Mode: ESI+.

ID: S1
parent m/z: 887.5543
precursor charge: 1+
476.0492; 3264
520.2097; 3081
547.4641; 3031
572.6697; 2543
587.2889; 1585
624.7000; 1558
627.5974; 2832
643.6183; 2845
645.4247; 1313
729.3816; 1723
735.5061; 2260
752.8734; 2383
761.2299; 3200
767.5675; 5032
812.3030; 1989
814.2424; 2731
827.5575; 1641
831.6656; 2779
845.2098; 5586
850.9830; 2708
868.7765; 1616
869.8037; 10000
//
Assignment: No confident match or formula. Retention time: 40.6 min.

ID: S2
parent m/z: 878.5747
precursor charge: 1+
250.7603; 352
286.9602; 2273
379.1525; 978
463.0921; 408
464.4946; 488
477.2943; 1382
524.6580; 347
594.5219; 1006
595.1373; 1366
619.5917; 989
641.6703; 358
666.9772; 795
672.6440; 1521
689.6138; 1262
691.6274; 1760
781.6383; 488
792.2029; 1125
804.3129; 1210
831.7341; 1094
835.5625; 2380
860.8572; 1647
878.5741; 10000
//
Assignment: Unknown. Retention time: 40.7 min.

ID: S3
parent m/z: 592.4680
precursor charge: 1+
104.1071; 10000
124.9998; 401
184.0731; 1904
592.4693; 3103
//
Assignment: Lipid LPC O-24:1 (C32H66NO6P, [M+H]+); chains and positions are not fixed. Retention time: 40.9 min.
Peak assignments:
  104.1071 C5H14NO+
  124.9998 C2H6O4P+
  184.0731 C5H15NO4P+
  592.4693 C32H67NO6P+ precursor

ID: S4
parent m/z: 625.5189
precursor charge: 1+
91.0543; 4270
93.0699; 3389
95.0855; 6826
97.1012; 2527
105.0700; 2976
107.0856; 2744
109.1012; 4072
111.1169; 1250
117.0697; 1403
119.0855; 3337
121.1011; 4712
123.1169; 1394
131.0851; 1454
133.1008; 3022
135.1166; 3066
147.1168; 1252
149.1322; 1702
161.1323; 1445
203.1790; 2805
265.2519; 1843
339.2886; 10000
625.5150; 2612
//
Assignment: Likely formula C41H70O5 ([M+H-H2O]+, ion C41H69O4+). Retention time: 41.0 min.
Peak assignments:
  91.0543 C7H7+
  93.0699 C7H9+
  95.0855 C7H11+
  97.1012 C7H13+
  105.0700 C8H9+
  107.0856 C8H11+
  109.1012 C8H13+
  111.1169 C8H15+
  117.0697 C9H9+
  119.0855 C9H11+
  121.1011 C9H13+
  123.1169 C9H15+
  131.0851 C10H11+
  133.1008 C10H13+
  135.1166 C10H15+
  147.1168 C11H15+
  149.1322 C11H17+
  161.1323 C12H17+
  203.1790 C15H23+
  265.2519 C18H33O+
  339.2886 C21H39O3+
  625.5150 C41H69O4+ precursor

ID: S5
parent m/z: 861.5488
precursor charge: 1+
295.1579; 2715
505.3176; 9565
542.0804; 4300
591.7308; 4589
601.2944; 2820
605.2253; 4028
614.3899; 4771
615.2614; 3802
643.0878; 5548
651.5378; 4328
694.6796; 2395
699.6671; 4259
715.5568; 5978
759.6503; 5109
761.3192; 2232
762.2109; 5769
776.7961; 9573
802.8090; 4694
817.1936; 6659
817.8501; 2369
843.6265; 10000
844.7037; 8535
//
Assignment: Unassigned. Retention time: 41.4 min.

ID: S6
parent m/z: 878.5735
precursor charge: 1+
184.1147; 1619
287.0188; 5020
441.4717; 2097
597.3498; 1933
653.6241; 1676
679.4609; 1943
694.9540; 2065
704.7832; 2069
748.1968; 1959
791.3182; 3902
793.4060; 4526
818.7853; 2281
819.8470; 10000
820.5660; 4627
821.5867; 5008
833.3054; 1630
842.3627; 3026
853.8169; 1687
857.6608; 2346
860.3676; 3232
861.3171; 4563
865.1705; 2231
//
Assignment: Not annotated. Retention time: 41.7 min.

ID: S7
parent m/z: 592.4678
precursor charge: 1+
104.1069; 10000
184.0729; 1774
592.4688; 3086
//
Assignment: Lipid LPC O-24:1 (C32H66NO6P, [M+H]+); chains and positions are not fixed. Retention time: 42.0 min.
Peak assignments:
  104.1069 C5H14NO+
  184.0729 C5H15NO4P+
  592.4688 C32H67NO6P+ precursor

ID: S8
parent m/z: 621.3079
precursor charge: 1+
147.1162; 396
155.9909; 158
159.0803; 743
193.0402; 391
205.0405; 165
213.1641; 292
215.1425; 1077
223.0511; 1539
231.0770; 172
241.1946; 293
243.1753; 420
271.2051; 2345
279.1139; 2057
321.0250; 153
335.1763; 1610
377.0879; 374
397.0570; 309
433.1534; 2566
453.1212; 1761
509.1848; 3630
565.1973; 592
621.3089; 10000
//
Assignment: Likely formula C33H50O7P2 ([M+H]+, ion C33H51O7P2+). Retention time: 42.0 min.
Peak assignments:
  147.1162 C11H15+
  159.0803 C11H11O+
  213.1641 C16H21+
  215.1425 C15H19O+
  223.0511 C11H12O3P+
  241.1946 C18H25+
  243.1753 C17H23O+
  271.2051 C19H27O+
  279.1139 C15H20O3P+
  335.1763 C19H28O3P+
  433.1534 C19H31O7P2+
  453.1212 C21H27O7P2+
  509.1848 C25H35O7P2+
  621.3089 C33H51O7P2+ precursor
Chance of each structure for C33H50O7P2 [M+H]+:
  CC(C)(C)c1ccc(OP2OCC3(CO2)COP(=O)(Oc2ccc(C(C)(C)C)cc2C(C)(C)C)OC3)c(C(C)(C)C)c1, p=0.30
  CC(C)(C)c1ccc(OP2(=O)OCC3(CO2)COP(=O)(c2ccc(C(C)(C)C)cc2C(C)(C)C)OC3)c(C(C)(C)C)c1 (in silico), p=0.04
  none of these, p=0.66

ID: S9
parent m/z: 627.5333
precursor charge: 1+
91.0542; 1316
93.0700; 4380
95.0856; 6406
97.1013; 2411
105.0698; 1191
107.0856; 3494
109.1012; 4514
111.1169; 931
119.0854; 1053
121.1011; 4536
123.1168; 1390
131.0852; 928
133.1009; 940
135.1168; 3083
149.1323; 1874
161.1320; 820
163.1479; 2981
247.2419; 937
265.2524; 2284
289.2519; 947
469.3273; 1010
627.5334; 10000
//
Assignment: Likely formula C41H72O5 ([M+H-H2O]+, ion C41H71O4+). Retention time: 42.9 min.
Peak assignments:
  91.0542 C7H7+
  93.0700 C7H9+
  95.0856 C7H11+
  97.1013 C7H13+
  105.0698 C8H9+
  107.0856 C8H11+
  109.1012 C8H13+
  111.1169 C8H15+
  119.0854 C9H11+
  121.1011 C9H13+
  123.1168 C9H15+
  131.0852 C10H11+
  133.1009 C10H13+
  135.1168 C10H15+
  149.1323 C11H17+
  161.1320 C12H17+
  163.1479 C12H19+
  247.2419 C18H31+
  265.2524 C18H33O+
  289.2519 C20H33O+
  627.5334 C41H71O4+ precursor

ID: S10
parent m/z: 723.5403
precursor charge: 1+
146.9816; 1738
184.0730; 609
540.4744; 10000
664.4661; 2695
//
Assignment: Lipid SM 34:2;O2 (C39H77N2O6P, [M+Na]+); chains and positions are not fixed. Retention time: 43.1 min.
Peak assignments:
  146.9816 C2H5NaO4P+
  540.4744 C34H63NNaO2+
  664.4661 C36H68NNaO6P+ loss of C3H9N

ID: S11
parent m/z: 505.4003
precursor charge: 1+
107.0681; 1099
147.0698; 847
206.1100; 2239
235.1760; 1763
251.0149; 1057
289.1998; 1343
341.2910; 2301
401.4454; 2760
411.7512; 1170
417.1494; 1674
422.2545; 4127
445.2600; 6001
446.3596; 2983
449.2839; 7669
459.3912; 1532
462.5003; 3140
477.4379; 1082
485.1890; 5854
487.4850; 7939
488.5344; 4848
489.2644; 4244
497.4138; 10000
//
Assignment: Unknown. Retention time: 45.5 min.

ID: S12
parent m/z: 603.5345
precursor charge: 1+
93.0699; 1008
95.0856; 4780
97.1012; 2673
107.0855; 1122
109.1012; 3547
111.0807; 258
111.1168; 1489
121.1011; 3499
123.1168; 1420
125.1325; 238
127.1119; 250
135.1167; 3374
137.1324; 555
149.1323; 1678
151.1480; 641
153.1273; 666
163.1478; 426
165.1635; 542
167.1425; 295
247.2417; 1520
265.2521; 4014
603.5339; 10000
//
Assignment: Likely formula C39H72O5 ([M+H-H2O]+, ion C39H71O4+). Retention time: 46.2 min.
Peak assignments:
  93.0699 C7H9+
  95.0856 C7H11+
  97.1012 C7H13+
  107.0855 C8H11+
  109.1012 C8H13+
  111.0807 C7H11O+
  111.1168 C8H15+
  121.1011 C9H13+
  123.1168 C9H15+
  125.1325 C9H17+
  127.1119 C8H15O+
  135.1167 C10H15+
  137.1324 C10H17+
  149.1323 C11H17+
  151.1480 C11H19+
  153.1273 C10H17O+
  163.1478 C12H19+
  165.1635 C12H21+
  167.1425 C11H19O+
  247.2417 C18H31+
  265.2521 C18H33O+
  603.5339 C39H71O4+ precursor

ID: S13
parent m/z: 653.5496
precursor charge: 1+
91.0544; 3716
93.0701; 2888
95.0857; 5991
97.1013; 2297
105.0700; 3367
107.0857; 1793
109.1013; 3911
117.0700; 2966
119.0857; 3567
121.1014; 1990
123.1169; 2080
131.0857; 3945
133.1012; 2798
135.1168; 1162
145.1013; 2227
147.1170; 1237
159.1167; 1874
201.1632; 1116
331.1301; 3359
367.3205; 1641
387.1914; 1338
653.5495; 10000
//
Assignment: Ion formula C43H73O4+; adduct and structure open. Retention time: 47.0 min.
Peak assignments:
  91.0544 C7H7+
  93.0701 C7H9+
  95.0857 C7H11+
  97.1013 C7H13+
  105.0700 C8H9+
  107.0857 C8H11+
  109.1013 C8H13+
  117.0700 C9H9+
  119.0857 C9H11+
  121.1014 C9H13+
  123.1169 C9H15+
  131.0857 C10H11+
  133.1012 C10H13+
  135.1168 C10H15+
  145.1013 C11H13+
  147.1170 C11H15+
  159.1167 C12H15+
  201.1632 C15H21+
  367.3205 C23H43O3+
  653.5495 C43H73O4+ precursor

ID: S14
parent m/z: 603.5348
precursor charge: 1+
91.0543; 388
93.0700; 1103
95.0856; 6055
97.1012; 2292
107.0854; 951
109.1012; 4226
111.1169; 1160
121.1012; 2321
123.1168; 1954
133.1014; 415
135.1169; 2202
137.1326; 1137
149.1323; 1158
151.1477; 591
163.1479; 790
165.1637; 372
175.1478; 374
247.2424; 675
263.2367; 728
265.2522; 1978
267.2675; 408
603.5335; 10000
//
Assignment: Likely formula C39H72O5 ([M+H-H2O]+, ion C39H71O4+). Retention time: 47.3 min.
Peak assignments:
  91.0543 C7H7+
  93.0700 C7H9+
  95.0856 C7H11+
  97.1012 C7H13+
  107.0854 C8H11+
  109.1012 C8H13+
  111.1169 C8H15+
  121.1012 C9H13+
  123.1168 C9H15+
  133.1014 C10H13+
  135.1169 C10H15+
  137.1326 C10H17+
  149.1323 C11H17+
  151.1477 C11H19+
  163.1479 C12H19+
  165.1637 C12H21+
  175.1478 C13H19+
  247.2424 C18H31+
  263.2367 C18H31O+
  265.2522 C18H33O+
  267.2675 C18H35O+
  603.5335 C39H71O4+ precursor

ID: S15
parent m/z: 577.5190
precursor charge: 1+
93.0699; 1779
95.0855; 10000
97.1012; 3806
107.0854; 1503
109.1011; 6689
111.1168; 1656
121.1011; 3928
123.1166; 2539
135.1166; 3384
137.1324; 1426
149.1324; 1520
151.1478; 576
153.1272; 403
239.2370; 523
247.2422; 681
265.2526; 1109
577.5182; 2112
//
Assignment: Ion formula C37H69O4+; adduct and structure open. Retention time: 47.6 min.
Peak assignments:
  93.0699 C7H9+
  95.0855 C7H11+
  97.1012 C7H13+
  107.0854 C8H11+
  109.1011 C8H13+
  111.1168 C8H15+
  121.1011 C9H13+
  123.1166 C9H15+
  135.1166 C10H15+
  137.1324 C10H17+
  149.1324 C11H17+
  151.1478 C11H19+
  153.1272 C10H17O+
  239.2370 C16H31O+
  247.2422 C18H31+
  265.2526 C18H33O+
  577.5182 C37H69O4+ precursor

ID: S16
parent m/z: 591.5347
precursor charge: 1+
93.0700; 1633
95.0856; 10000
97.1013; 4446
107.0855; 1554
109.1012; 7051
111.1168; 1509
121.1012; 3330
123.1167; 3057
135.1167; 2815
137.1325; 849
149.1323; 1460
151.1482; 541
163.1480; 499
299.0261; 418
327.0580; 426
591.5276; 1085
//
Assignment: Likely formula C38H72O5 ([M+H-H2O]+, ion C38H71O4+). Likely class: Glycerolipids. Retention time: 47.8 min.
Peak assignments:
  93.0700 C7H9+
  95.0856 C7H11+
  97.1013 C7H13+
  107.0855 C8H11+
  109.1012 C8H13+
  111.1168 C8H15+
  121.1012 C9H13+
  123.1167 C9H15+
  135.1167 C10H15+
  137.1325 C10H17+
  149.1323 C11H17+
  151.1482 C11H19+
  163.1480 C12H19+
  591.5276 C38H71O4+ precursor

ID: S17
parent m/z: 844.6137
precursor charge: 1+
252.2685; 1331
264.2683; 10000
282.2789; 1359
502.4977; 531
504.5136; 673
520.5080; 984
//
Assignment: Likely formula C46H87NO13 ([M+H-H2O]+, ion C46H86NO12+). Retention time: 47.8 min.
Peak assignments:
  252.2685 C17H34N+
  264.2683 C18H34N+
  282.2789 C18H36NO+
  502.4977 C34H64NO+
  504.5136 C34H66NO+
  520.5080 C34H66NO2+

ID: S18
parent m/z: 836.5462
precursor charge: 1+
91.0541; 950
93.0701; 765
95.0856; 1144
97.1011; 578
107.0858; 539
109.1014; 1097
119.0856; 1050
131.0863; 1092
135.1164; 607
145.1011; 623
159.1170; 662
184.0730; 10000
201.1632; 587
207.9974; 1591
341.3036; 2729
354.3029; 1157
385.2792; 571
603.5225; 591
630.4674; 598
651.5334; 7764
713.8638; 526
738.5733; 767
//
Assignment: Fragments are those of a phosphatidylserine. Mass fits PS 40:6, C46H78NO10P, as [M+H]+. Sum composition; the individual chains are not resolved. Retention time: 48.2 min.
Peak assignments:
  91.0541 C7H7+
  93.0701 C7H9+
  95.0856 C7H11+
  97.1011 C7H13+
  107.0858 C8H11+
  109.1014 C8H13+
  119.0856 C9H11+
  131.0863 C10H11+
  135.1164 C10H15+
  145.1011 C11H13+
  159.1170 C12H15+
  201.1632 C15H21+
  341.3036 C21H41O3+

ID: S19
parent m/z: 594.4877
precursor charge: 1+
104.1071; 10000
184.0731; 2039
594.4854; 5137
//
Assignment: Ion formula C32H69NO6P+; adduct and structure open. Retention time: 48.3 min.
Peak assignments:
  104.1071 C5H14NO+
  184.0731 C5H15NO4P+
  594.4854 C32H69NO6P+ precursor

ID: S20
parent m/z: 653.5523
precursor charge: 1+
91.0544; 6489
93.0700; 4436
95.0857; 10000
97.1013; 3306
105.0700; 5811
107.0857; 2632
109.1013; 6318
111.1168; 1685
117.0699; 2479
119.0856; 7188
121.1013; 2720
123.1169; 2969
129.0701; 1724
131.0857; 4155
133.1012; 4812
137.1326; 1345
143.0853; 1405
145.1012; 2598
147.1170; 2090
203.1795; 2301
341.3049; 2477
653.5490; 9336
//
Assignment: Ion formula C43H73O4+; adduct and structure open. Retention time: 48.8 min.
Peak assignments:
  91.0544 C7H7+
  93.0700 C7H9+
  95.0857 C7H11+
  97.1013 C7H13+
  105.0700 C8H9+
  107.0857 C8H11+
  109.1013 C8H13+
  111.1168 C8H15+
  117.0699 C9H9+
  119.0856 C9H11+
  121.1013 C9H13+
  123.1169 C9H15+
  129.0701 C10H9+
  131.0857 C10H11+
  133.1012 C10H13+
  137.1326 C10H17+
  143.0853 C11H11+
  145.1012 C11H13+
  147.1170 C11H15+
  203.1795 C15H23+
  341.3049 C21H41O3+
  653.5490 C43H73O4+ precursor

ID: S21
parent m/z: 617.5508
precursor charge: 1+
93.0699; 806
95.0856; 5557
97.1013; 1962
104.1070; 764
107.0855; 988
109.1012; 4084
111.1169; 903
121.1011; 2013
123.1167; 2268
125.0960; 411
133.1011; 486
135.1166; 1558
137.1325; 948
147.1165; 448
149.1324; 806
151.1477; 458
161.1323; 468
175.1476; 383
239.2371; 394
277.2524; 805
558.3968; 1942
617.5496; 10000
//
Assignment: Ion formula C40H73O4+; adduct and structure open. Retention time: 49.1 min.
Peak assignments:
  93.0699 C7H9+
  95.0856 C7H11+
  97.1013 C7H13+
  107.0855 C8H11+
  109.1012 C8H13+
  111.1169 C8H15+
  121.1011 C9H13+
  123.1167 C9H15+
  125.0960 C8H13O+
  133.1011 C10H13+
  135.1166 C10H15+
  137.1325 C10H17+
  147.1165 C11H15+
  149.1324 C11H17+
  151.1477 C11H19+
  161.1323 C12H17+
  175.1476 C13H19+
  239.2371 C16H31O+
  277.2524 C19H33O+
  617.5496 C40H73O4+ precursor

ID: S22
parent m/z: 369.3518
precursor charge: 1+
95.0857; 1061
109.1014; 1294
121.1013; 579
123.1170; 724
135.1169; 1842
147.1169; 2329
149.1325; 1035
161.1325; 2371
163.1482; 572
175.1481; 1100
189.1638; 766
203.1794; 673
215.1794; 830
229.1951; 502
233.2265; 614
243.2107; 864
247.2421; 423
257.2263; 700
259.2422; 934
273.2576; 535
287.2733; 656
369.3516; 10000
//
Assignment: Ion formula C27H45+; adduct and structure open. Likely class: Steroids and steroid derivatives. Retention time: 49.1 min.
Peak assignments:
  95.0857 C7H11+
  109.1014 C8H13+
  121.1013 C9H13+
  123.1170 C9H15+
  135.1169 C10H15+
  147.1169 C11H15+
  149.1325 C11H17+
  161.1325 C12H17+
  163.1482 C12H19+
  175.1481 C13H19+
  189.1638 C14H21+
  203.1794 C15H23+
  215.1794 C16H23+
  229.1951 C17H25+
  233.2265 C17H29+
  243.2107 C18H27+
  247.2421 C18H31+
  257.2263 C19H29+
  259.2422 C19H31+
  273.2576 C20H33+ loss of C7H12
  287.2733 C21H35+ loss of C6H10
  369.3516 C27H45+ precursor

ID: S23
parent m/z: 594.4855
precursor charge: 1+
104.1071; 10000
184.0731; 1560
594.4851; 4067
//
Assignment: Ion formula C32H69NO6P+; adduct and structure open. Likely class: Glycerophospholipids. Retention time: 49.3 min.
Peak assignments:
  104.1071 C5H14NO+
  184.0731 C5H15NO4P+
  594.4851 C32H69NO6P+ precursor

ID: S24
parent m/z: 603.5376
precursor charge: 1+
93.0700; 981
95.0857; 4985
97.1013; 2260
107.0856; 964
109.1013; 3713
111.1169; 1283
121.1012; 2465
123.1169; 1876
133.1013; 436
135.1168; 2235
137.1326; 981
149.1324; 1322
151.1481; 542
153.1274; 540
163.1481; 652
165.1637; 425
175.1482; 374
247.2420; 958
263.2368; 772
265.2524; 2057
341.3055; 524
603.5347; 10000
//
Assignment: Likely formula C39H72O5 ([M+H-H2O]+, ion C39H71O4+). Retention time: 49.4 min.
Peak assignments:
  93.0700 C7H9+
  95.0857 C7H11+
  97.1013 C7H13+
  107.0856 C8H11+
  109.1013 C8H13+
  111.1169 C8H15+
  121.1012 C9H13+
  123.1169 C9H15+
  133.1013 C10H13+
  135.1168 C10H15+
  137.1326 C10H17+
  149.1324 C11H17+
  151.1481 C11H19+
  153.1274 C10H17O+
  163.1481 C12H19+
  165.1637 C12H21+
  175.1482 C13H19+
  247.2420 C18H31+
  263.2368 C18H31O+
  265.2524 C18H33O+
  341.3055 C21H41O3+
  603.5347 C39H71O4+ precursor

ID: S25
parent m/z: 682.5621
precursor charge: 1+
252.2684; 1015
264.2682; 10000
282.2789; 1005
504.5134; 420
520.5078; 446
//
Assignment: Likely formula C40H77NO8 ([M+H-H2O]+, ion C40H76NO7+). Likely class: Sphingolipids. Retention time: 49.9 min.
Peak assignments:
  252.2684 C17H34N+
  264.2682 C18H34N+
  282.2789 C18H36NO+
  504.5134 C34H66NO+
  520.5078 C34H66NO2+

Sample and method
Sample origin: Homo sapiens
Mass spectrometer: LTQ Orbitrap Velos
Study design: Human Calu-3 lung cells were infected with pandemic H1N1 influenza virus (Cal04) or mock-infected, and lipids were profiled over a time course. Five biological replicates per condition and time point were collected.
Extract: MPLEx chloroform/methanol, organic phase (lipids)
Treatment: pandemic H1N1 influenza virus (Cal04)
Strain: Calu-3
Time: 0 h
Method: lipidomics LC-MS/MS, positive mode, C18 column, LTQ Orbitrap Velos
Material: cultured lung cells, lipid extract
Data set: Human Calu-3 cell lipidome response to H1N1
Keywords: omics, lipidomics, H7N9
